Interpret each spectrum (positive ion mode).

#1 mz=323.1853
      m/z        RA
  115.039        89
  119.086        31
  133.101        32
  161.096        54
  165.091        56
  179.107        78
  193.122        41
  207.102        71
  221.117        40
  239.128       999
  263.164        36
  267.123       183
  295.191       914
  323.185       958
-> The ion is C18H27O5+. (p = 0.99). It comes off at 535 s.
Assigned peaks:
115.039 = C5H7O3+
161.096 = C11H13O+
165.091 = C10H13O2+
179.107 = C11H15O2+
193.122 = C12H17O2+
207.102 = C12H15O3+
239.128 = C13H19O4+ (loss of C5H8O)
267.123 = C14H19O5+ (loss of C4H8)
295.191 = C17H27O4+ (loss of CO)
323.185 = C18H27O5+ precursor

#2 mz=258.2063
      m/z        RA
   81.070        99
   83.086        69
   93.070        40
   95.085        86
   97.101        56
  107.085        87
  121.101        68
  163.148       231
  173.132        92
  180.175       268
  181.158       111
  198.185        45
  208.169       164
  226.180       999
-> The ion is C14H28NO3+. Likely class: Fatty Acyls. (p = 1.00). It comes off at 535 s.
Assigned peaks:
81.070 = C6H9+
83.086 = C6H11+
93.070 = C7H9+
95.085 = C7H11+
97.101 = C7H13+
107.085 = C8H11+
121.101 = C9H13+
163.148 = C12H19+ (loss of C2H9NO3)
173.132 = C13H17+ (loss of CH11NO3)
180.175 = C12H22N+ (loss of C2H6O3)
181.158 = C12H21O+ (loss of C2H7NO2)
198.185 = C12H24NO+ (loss of C2H4O2)
208.169 = C13H22NO+ (loss of CH6O2)
226.180 = C13H24NO2+ (loss of CH4O)

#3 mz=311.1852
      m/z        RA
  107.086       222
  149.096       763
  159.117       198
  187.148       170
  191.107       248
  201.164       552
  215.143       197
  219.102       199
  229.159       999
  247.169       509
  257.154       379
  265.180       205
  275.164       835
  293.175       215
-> The ion is C17H27O5+. (p = 1.00). It comes off at 536 s.
Assigned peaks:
107.086 = C8H11+
149.096 = C10H13O+
159.117 = C12H15+
187.148 = C14H19+
191.107 = C12H15O2+
201.164 = C15H21+
215.143 = C15H19O+ (loss of C2H8O4)
229.159 = C16H21O+ (loss of CH6O4)
247.169 = C16H23O2+ (loss of CH2O2 + H2O)
257.154 = C17H21O2+ (loss of 3 H2O)
265.180 = C16H25O3+ (loss of CH2O2)
275.164 = C17H23O3+ (loss of 2 H2O)
293.175 = C17H25O4+ (loss of H2O)

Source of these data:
Source given for the study: Ocean Environmental Samples
MS platform: Q Exactive
Method: Q Exactive LC-MS
Title: 220420 PlumesBlooms EnvMetabOrbi
Tags: Ocean
Accession: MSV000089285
